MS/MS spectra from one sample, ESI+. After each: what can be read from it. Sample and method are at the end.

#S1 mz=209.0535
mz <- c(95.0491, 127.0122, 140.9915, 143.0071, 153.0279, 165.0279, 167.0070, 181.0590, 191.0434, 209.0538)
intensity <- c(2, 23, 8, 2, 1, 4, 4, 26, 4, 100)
ion <- c("C6H7O+ (C3H5ClF2 lost)", "C4H6ClF2+ (C5H6O lost)", "C4H4ClF2O+ (C5H8 lost)", "C4H6ClF2O+ (C5H6 lost)", "C6H8ClF2+ (C3H4O lost)", "C7H8ClF2+ (C2H4O lost)", "C6H6ClF2O+ (C3H6 lost)", "C8H12ClF2+ (CO lost)", "C9H10ClF2+ (H2O lost)", "C9H12ClF2O+ precursor")
Result: Formula only (level 4): ion C9H12ClF2O+; adduct uncertain. tR 5.7 min.

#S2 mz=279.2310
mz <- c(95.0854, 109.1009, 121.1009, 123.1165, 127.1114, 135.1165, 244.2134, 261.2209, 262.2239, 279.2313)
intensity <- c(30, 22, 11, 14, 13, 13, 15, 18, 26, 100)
ion <- c("C7H11+ (C11H20O2 lost)", "C8H13+ (C10H18O2 lost)", "C9H13+ (C9H18O2 lost)", "C9H15+ (C9H16O2 lost)", "C8H15O+ (C10H16O lost)", "C10H15+ (C8H16O2 lost)", NA, "C18H29O+ (H2O lost)", NA, "C18H31O2+ precursor")
Result: The ion is C18H31O2+. Likely class: Fatty Acyls. tR 7.3 min.

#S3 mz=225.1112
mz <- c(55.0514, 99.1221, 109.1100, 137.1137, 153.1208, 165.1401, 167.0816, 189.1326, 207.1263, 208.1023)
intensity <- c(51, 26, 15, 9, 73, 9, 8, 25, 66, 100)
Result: Unassigned. tR 7.6 min.

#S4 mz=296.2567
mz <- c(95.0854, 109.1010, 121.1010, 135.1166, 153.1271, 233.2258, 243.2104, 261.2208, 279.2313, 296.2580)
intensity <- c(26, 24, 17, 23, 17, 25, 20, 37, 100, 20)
ion <- c("C7H11+", "C8H13+ (C10H21NO2 lost)", "C9H13+ (C9H21NO2 lost)", "C10H15+ (C8H19NO2 lost)", "C10H17O+ (C8H17NO lost)", "C17H29+ (CH5NO2 lost)", "C18H27+ (2 H2O + NH3 lost)", "C18H29O+ (H2O + NH3 lost)", "C18H31O2+ (NH3 lost)", "C18H34NO2+ precursor")
Result: The ion is C18H34NO2+. tR 6.5 min.

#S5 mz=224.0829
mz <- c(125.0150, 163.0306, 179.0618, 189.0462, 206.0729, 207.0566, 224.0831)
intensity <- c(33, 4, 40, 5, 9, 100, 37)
ion <- c("C7H6Cl+ (C5H9NO lost)", "C10H8Cl+ (C2H7NO lost)", "C11H12Cl+ (CH3NO lost)", "C12H10Cl+ (H2O + NH3 lost)", "C12H13ClN+ (H2O lost)", "C12H12ClO+ (NH3 lost)", "C12H15ClNO+ precursor")
Result: Level 3: C12H14ClNO | [M+H]+ | Norketamine or isomer | NC1(c2ccccc2Cl)CCCCC1=O. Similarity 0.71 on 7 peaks. tR 6.1 min.

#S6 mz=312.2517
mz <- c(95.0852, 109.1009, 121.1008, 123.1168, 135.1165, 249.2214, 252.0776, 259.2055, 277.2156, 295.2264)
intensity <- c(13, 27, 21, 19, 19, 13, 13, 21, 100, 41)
ion <- c("C7H11+", "C8H13+", "C9H13+ (C9H21NO3 lost)", "C9H15+ (C9H19NO3 lost)", "C10H15+ (C8H19NO3 lost)", "C17H29O+ (CH5NO2 lost)", NA, "C18H27O+ (2 H2O + NH3 lost)", "C18H29O2+ (H2O + NH3 lost)", "C18H31O3+ (NH3 lost)")
Result: The ion is C18H34NO3+. tR 6.7 min.

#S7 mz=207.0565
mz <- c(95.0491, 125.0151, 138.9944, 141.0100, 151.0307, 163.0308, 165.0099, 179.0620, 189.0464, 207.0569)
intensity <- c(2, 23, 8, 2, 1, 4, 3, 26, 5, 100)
ion <- c("C6H7O+ (C6H5Cl lost)", "C7H6Cl+ (C5H6O lost)", "C7H4ClO+ (C5H8 lost)", "C7H6ClO+ (C5H6 lost)", "C9H8Cl+ (C3H4O lost)", "C10H8Cl+ (C2H4O lost)", "C9H6ClO+ (C3H6 lost)", "C11H12Cl+ (CO lost)", "C12H10Cl+ (H2O lost)", "C12H12ClO+ precursor")
Result: The ion is C12H12ClO+. tR 5.6 min.
Candidates, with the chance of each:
2-(2-chlorophenyl)-2-hydroxycyclohexan-1-one, O=C1CCCCC1(O)c1ccccc1Cl as [M+H-H2O]+ (0.22)
2-(4-chlorophenyl)cyclohex-2-en-1-one, O=C1CCCC=C1c1ccc(Cl)cc1 as [M+H]+ (0.04)
2-[(2-chlorophenyl)methylidene]cyclopentan-1-one, O=C1CCCC1=Cc1ccccc1Cl as [M+H]+ (0.04)
other (0.70)

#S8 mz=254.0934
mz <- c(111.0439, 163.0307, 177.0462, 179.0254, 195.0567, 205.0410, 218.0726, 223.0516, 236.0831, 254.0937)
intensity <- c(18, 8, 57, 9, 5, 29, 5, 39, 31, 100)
ion <- c("C6H7O2+ (C7H10ClN lost)", "C10H8Cl+ (C3H9NO2 lost)", "C11H10Cl+ (C2H7NO2 lost)", "C10H8ClO+ (C3H9NO lost)", "C11H12ClO+ (C2H5NO lost)", "C12H10ClO+ (CH7NO lost)", "C13H13ClN+ (2 H2O lost)", "C12H12ClO2+ (CH5N lost)", "C13H15ClNO+ (H2O lost)", "C13H17ClNO2+ precursor")
Result: C13H17ClNO2+; most likely C13H16ClNO2 as [M+H]+. No structure assigned. tR 5.2 min.
Candidates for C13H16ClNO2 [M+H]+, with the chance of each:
Cyclohexanone, 2-(2-chlorophenyl)-6-hydroxy-2-(methylamino), CNC1(c2ccccc2Cl)CCCC(O)C1=O (0.24)
4-Hydroxyketamine, CNC1(c2ccccc2Cl)CC(O)CCC1=O (0.17)
CNC1(c2ccccc2Cl)CCC(O)CC1=O (0.13)
other (0.46)

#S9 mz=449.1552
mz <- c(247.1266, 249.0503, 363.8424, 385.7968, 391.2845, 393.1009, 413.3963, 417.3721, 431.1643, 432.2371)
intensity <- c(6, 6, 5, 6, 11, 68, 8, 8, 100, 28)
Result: Unknown. tR 5.9 min.

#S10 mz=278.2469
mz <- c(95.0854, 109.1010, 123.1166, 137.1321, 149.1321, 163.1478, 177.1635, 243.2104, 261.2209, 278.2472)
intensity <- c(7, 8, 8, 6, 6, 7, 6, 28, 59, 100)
ion <- c("C7H11+ (C11H21NO lost)", "C8H13+ (C10H19NO lost)", "C9H15+ (C9H17NO lost)", "C10H17+ (C8H15NO lost)", "C11H17+ (C7H15NO lost)", "C12H19+ (C6H13NO lost)", "C13H21+ (C5H11NO lost)", "C18H27+ (H2O + NH3 lost)", "C18H29O+ (NH3 lost)", "C18H32NO+ precursor")
Result: The ion is C18H32NO+. tR 6.1 min.

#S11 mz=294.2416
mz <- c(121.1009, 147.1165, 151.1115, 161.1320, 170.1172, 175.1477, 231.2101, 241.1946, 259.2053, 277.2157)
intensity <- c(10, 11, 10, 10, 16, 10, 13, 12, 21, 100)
ion <- c("C9H13+ (C9H19NO2 lost)", "C11H15+ (C7H17NO2 lost)", "C10H15O+ (C8H17NO lost)", "C12H17+ (C6H15NO2 lost)", "C9H16NO2+ (C9H16 lost)", "C13H19+ (C5H13NO2 lost)", "C17H27+ (CH5NO2 lost)", "C18H25+ (2 H2O + NH3 lost)", "C18H27O+ (H2O + NH3 lost)", "C18H29O2+ (NH3 lost)")
Result: The ion is C18H32NO2+. tR 5.3 min.

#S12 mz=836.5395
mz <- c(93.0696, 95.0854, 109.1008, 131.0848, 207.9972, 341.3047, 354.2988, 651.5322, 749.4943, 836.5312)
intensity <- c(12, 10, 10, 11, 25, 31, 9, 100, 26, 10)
ion <- c("C7H9+", "C7H11+", "C8H13+", "C10H11+", NA, "C21H41O3+", "C21H40NO3+", NA, NA, NA)
Result: PS 40:6, C46H78NO10P, [M+H]+; phosphatidylserine by its class-specific fragments. tR 8.4 min.

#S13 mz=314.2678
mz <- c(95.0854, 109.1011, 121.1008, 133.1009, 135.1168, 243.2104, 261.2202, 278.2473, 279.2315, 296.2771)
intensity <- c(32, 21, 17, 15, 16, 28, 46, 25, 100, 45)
ion <- c("C7H11+", "C8H13+", "C9H13+ (C9H23NO3 lost)", "C10H13+ (C8H23NO3 lost)", "C10H15+ (C8H21NO3 lost)", "C18H27+ (H9NO3 lost)", "C18H29O+ (2 H2O + NH3 lost)", "C18H32NO+ (2 H2O lost)", "C18H31O2+ (H2O + NH3 lost)", NA)
Result: The ion is C18H36NO3+. tR 7.0 min.

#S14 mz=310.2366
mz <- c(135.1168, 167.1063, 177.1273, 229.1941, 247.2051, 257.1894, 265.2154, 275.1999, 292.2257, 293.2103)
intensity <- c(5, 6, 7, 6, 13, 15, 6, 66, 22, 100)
ion <- c("C10H15+ (C8H17NO3 lost)", "C10H15O2+ (C8H17NO lost)", "C12H17O+ (C6H15NO2 lost)", "C17H25+ (CH7NO3 lost)", "C17H27O+ (CH5NO2 lost)", "C18H25O+ (2 H2O + NH3 lost)", "C17H29O2+ (CH3NO lost)", "C18H27O2+ (H2O + NH3 lost)", "C18H30NO2+ (H2O lost)", "C18H29O3+ (NH3 lost)")
Result: The ion is C18H32NO3+. tR 7.0 min.

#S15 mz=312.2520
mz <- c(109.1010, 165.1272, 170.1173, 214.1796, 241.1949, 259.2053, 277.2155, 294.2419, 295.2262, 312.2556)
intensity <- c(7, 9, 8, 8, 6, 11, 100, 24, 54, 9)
ion <- c("C8H13+", "C11H17O+ (C7H17NO2 lost)", "C9H16NO2+ (C9H18O lost)", "C12H24NO2+ (C6H10O lost)", "C18H25+ (H9NO3 lost)", "C18H27O+ (2 H2O + NH3 lost)", "C18H29O2+ (H2O + NH3 lost)", "C18H32NO2+ (H2O lost)", "C18H31O3+ (NH3 lost)", "C18H34NO3+ precursor")
Result: The ion is C18H34NO3+. tR 7.6 min.

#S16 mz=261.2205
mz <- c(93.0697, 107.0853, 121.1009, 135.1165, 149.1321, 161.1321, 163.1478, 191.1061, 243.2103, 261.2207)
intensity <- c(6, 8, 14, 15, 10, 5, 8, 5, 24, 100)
ion <- c("C7H9+ (C11H20O lost)", "C8H11+ (C10H18O lost)", "C9H13+ (C9H16O lost)", "C10H15+ (C8H14O lost)", "C11H17+ (C7H12O lost)", "C12H17+ (C6H12O lost)", "C12H19+ (C6H10O lost)", NA, "C18H27+ (H2O lost)", "C18H29O+ precursor")
Result: The ion is C18H29O+. tR 9.0 min.

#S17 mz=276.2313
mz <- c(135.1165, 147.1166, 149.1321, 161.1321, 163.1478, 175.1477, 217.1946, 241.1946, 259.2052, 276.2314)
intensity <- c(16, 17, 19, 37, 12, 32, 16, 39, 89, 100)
ion <- c("C10H15+ (C8H15NO lost)", "C11H15+ (C7H15NO lost)", "C11H17+ (C7H13NO lost)", "C12H17+ (C6H13NO lost)", "C12H19+ (C6H11NO lost)", "C13H19+ (C5H11NO lost)", "C16H25+ (C2H5NO lost)", "C18H25+ (H2O + NH3 lost)", "C18H27O+ (NH3 lost)", "C18H30NO+ precursor")
Result: The ion is C18H30NO+. tR 6.1 min.

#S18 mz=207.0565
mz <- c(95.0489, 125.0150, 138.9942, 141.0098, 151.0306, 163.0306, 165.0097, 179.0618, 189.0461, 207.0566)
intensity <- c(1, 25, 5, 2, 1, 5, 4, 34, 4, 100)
ion <- c(NA, "C7H6Cl+ (C5H6O lost)", "C7H4ClO+ (C5H8 lost)", "C7H6ClO+ (C5H6 lost)", "C9H8Cl+ (C3H4O lost)", "C10H8Cl+ (C2H4O lost)", "C9H6ClO+ (C3H6 lost)", "C11H12Cl+ (CO lost)", "C12H10Cl+ (H2O lost)", "C12H12ClO+ precursor")
Result: The ion is C12H12ClO+. tR 6.9 min.
Candidates, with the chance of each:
2-(2-chlorophenyl)-2-hydroxycyclohexan-1-one, O=C1CCCCC1(O)c1ccccc1Cl as [M+H-H2O]+ (0.22)
2-(4-chlorophenyl)cyclohex-2-en-1-one, O=C1CCCC=C1c1ccc(Cl)cc1 as [M+H]+ (0.04)
2-[(2-chlorophenyl)methylidene]cyclopentan-1-one, O=C1CCCC1=Cc1ccccc1Cl as [M+H]+ (0.04)
other (0.70)

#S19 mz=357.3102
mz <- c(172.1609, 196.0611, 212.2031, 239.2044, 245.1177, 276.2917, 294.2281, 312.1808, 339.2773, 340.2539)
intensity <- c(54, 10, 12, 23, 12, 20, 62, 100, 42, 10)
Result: No annotation. tR 7.9 min.

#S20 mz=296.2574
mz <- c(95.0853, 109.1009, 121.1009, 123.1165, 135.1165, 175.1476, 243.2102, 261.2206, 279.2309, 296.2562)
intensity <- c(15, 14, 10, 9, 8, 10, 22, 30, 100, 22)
ion <- c("C7H11+", "C8H13+ (C10H21NO2 lost)", "C9H13+ (C9H21NO2 lost)", "C9H15+ (C9H19NO2 lost)", "C10H15+ (C8H19NO2 lost)", NA, "C18H27+ (2 H2O + NH3 lost)", "C18H29O+ (H2O + NH3 lost)", "C18H31O2+ (NH3 lost)", "C18H34NO2+ precursor")
Result: The ion is C18H34NO2+. Likely class: Fatty Acyls. tR 5.4 min.

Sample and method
Species: Mus musculus
Acquired on: LTQ Orbitrap Velos
Run details: treatment: mock (PBS); method: LC-MS/MS lipidomics, positive mode, C18 150 mm; strain: C57BL/6J; material: brain cortex; time: 6 days; extract: MPLEx chloroform/methanol, lipid phase
Project: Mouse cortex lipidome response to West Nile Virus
Tags: omics, lipidomics, WNV
